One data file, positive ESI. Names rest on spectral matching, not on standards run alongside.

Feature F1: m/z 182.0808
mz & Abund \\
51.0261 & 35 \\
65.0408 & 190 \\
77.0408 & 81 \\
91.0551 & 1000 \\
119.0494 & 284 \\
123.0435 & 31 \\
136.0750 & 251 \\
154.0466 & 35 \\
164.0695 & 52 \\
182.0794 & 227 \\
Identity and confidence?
[M+H]+ of Tyrosine (C9H11NO3); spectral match. NC(Cc1ccc(O)cc1)C(=O)O. Belongs to Organic acids and derivatives > Carboxylic acids and derivatives. RT = 1.8 min.
Peak formulas, by exact mass: 91.0551 = C7H7+ benzyl/tropylium; 119.0494 = C8H7O+ loss of CH5NO2; 123.0435 = C7H7O2+ loss of C2H5NO; 136.0750 = C8H10NO+ tyrosine immonium; 182.0794 = precursor

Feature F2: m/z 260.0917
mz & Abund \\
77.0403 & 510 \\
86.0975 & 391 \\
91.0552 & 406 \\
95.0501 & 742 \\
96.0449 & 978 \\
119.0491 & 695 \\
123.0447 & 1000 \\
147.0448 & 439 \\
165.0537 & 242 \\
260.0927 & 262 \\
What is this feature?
Likely formula C14H14NO4 ([M]+, ion C14H14NO4+). (p = 0.88). RT = 1.9 min.
Ranked candidates for C14H14NO4 [M]+: O=C(O)C(Cc1ccc(O)cc1)[n+]1cccc(O)c1 (in silico) (0.22); none of these (0.78)
Peak formulas, by exact mass: 91.0552 = C7H7+; 95.0501 = C6H7O+; 96.0449 = C5H6NO+; 119.0491 = C8H7O+; 123.0447 = C7H7O2+; 147.0448 = C9H7O2+; 165.0537 = C9H9O3+ loss of C5H5NO; 260.0927 = precursor

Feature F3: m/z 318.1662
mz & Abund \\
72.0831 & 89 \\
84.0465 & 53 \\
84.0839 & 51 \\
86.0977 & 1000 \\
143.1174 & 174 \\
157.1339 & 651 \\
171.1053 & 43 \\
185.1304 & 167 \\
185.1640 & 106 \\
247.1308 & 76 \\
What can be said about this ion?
Likely formula C13H23N3O6 ([M+H]+, ion C13H24N3O6+). (p = 0.95). RT = 1.9 min.
Peak formulas, by exact mass: 86.0977 = C5H12N+; 143.1174 = C7H15N2O+; 157.1339 = C8H17N2O+; 185.1640 = C10H21N2O+; 247.1308 = C10H19N2O5+ loss of C3H5NO

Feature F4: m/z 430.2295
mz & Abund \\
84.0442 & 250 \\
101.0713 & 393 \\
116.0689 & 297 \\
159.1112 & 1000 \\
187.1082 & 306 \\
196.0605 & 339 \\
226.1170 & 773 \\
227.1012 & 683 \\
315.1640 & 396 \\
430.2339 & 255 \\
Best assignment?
Likely formula C18H31N5O7 ([M+H]+, ion C18H32N5O7+). Class: Carboxylic acids and derivatives. (p = 0.97). RT = 1.9 min.
Peak formulas, by exact mass: 84.0442 = C4H6NO+; 101.0713 = C4H9N2O+; 187.1082 = C8H15N2O3+; 196.0605 = C9H10NO4+; 430.2339 = precursor

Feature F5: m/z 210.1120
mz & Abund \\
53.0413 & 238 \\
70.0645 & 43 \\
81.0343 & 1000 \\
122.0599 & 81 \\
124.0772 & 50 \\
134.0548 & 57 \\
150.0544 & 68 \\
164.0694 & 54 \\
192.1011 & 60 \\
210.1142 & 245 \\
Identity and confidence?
The ion is C11H16NO3+. (p = 0.99). RT = 1.9 min.
Peak formulas, by exact mass: 70.0645 = C4H8N+; 81.0343 = C5H5O+; 122.0599 = C7H8NO+ loss of C4H8O2; 150.0544 = C8H8NO2+ loss of C3H8O; 192.1011 = C11H14NO2+ loss of H2O; 210.1142 = precursor

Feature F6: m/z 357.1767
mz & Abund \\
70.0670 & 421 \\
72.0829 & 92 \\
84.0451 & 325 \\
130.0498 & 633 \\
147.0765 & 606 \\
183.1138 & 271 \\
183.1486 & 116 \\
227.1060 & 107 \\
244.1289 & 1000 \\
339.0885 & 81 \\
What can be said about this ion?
Likely formula C15H24N4O6 ([M+H]+, ion C15H25N4O6+). (p = 0.98). RT = 1.9 min.
Peak formulas, by exact mass: 84.0451 = C4H6NO+; 130.0498 = C5H8NO3+; 147.0765 = C5H11N2O3+; 183.1138 = C9H15N2O2+; 183.1486 = C10H19N2O+; 227.1060 = C13H13N3O+•; 244.1289 = C10H18N3O4+

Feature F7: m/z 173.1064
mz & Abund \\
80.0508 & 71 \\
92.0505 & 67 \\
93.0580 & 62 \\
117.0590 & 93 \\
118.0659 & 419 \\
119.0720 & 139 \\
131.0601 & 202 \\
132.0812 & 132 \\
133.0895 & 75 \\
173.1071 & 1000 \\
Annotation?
The ion is C11H13N2+. (p = 0.97). RT = 1.9 min.
Peak formulas, by exact mass: 92.0505 = C6H6N+ loss of C5H7N; 93.0580 = C6H7N+•; 118.0659 = C8H8N+ loss of C3H5N; 131.0601 = C8H7N2+ loss of C3H6; 132.0812 = C9H10N+ loss of C2H3N; 133.0895 = C9H11N+•; 173.1071 = precursor

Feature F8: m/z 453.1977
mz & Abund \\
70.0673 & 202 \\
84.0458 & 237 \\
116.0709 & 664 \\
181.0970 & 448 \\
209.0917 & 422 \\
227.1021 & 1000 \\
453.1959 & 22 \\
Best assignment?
The ion is C20H29N4O8+. (p = 0.93). RT = 2.0 min.
Peak formulas, by exact mass: 116.0709 = C5H10NO2+; 181.0970 = C9H13N2O2+; 209.0917 = C10H13N2O3+; 227.1021 = C10H15N2O4+; 453.1959 = precursor

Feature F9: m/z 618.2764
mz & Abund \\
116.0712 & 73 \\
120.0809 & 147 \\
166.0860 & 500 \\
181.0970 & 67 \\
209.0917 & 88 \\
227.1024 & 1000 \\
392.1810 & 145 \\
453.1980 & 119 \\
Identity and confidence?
Likely formula C29H39N5O10 ([M+H]+, ion C29H40N5O10+). Class: Polypeptides. (p = 0.95). RT = 2.0 min.
Ranked candidates for C29H39N5O10 [M+H]+: NC(CCC(=O)O)C(=O)N1CCCC1C(=O)N1CCCC1C(=O)NC(CCC(=O)O)C(=O)NC(Cc1ccccc1)C(=O)O (in silico) (0.17); none of these (0.83)
Peak formulas, by exact mass: 116.0712 = C5H10NO2+; 120.0809 = C8H10N+; 166.0860 = C9H12NO2+; 181.0970 = C9H13N2O2+; 209.0917 = C10H13N2O3+; 227.1024 = C10H15N2O4+; 392.1810 = C19H26N3O6+; 453.1980 = C20H29N4O8+

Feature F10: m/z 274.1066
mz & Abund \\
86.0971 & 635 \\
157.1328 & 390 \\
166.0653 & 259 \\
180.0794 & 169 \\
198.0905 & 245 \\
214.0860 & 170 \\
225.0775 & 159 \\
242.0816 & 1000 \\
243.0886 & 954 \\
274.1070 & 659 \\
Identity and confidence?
Likely formula C15H15NO4 ([M+H]+, ion C15H16NO4+). (p = 0.76). RT = 2.0 min.
Peak formulas, by exact mass: 166.0653 = C12H8N+; 180.0794 = C10H12O3+•; 198.0905 = C13H12NO+ loss of C2H4O3; 214.0860 = C13H12NO2+ loss of C2H4O2; 225.0775 = C14H11NO2+•; 242.0816 = C14H12NO3+ loss of CH4O; 243.0886 = C14H13NO3+•; 274.1070 = precursor

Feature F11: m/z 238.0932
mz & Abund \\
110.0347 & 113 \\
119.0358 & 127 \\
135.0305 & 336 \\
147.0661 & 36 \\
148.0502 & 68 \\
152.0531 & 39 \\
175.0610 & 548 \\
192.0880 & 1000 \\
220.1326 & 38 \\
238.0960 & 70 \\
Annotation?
Likely formula C9H11N5O3 ([M+H]+, ion C9H12N5O3+). Class: Imidazopyrimidines. (p = 0.98). RT = 2.0 min.
Ranked candidates for C9H11N5O3 [M+H]+: 2-[(6-oxo-1,7-dihydropurin-2-yl)amino]butanoic acid, CCC(Nc1nc2nc[nH]c2c(=O)[nH]1)C(=O)O (0.45); Sepiapterin, CC(O)C(=O)C1=Nc2c([nH]c(N)nc2=O)NC1 (0.10); CC1(O)Nc2nc3nc[nH]c3c(=O)n2C1(C)O (0.06); none of these (0.39)
Peak formulas, by exact mass: 110.0347 = C4H4N3O+; 119.0358 = C5H3N4+; 135.0305 = C5H3N4O+; 148.0502 = C7H6N3O+ loss of C2H6N2O2; 175.0610 = C8H7N4O+ loss of CH5NO2; 192.0880 = C8H10N5O+ loss of CH2O2; 238.0960 = precursor

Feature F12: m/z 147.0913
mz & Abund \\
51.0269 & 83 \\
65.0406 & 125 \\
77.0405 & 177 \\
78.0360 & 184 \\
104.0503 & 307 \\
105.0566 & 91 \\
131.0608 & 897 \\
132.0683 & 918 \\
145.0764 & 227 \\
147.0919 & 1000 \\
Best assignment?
Likely formula C9H10N2 ([M+H]+, ion C9H11N2+). (p = 0.99). RT = 2.1 min.
Ranked candidates for C9H10N2 [M+H]+: 1-ethylpyrrolo[1,2-a]pyrazine, CCc1nccn2cccc12 (0.08); 3-ethylpyrrolo[1,2-a]pyrazine, CCc1cn2cccc2cn1 (0.06); 4-ethylpyrrolo[1,2-a]pyrazine, CCc1cncc2cccn12 (0.04); none of these (0.82)
Peak formulas, by exact mass: 104.0503 = C7H6N+ loss of C2H5N; 131.0608 = C8H7N2+ loss of CH4; 132.0683 = C8H8N2+•; 147.0919 = precursor

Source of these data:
Source given for the study: vinegar
Mass spectrometer: Agilent 5977B,  TripleTOF5600
This injection: material: commercial vinegar
Project: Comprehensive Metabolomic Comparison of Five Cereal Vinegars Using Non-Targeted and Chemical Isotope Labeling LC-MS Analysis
Keywords: GC-MS, LC-MS
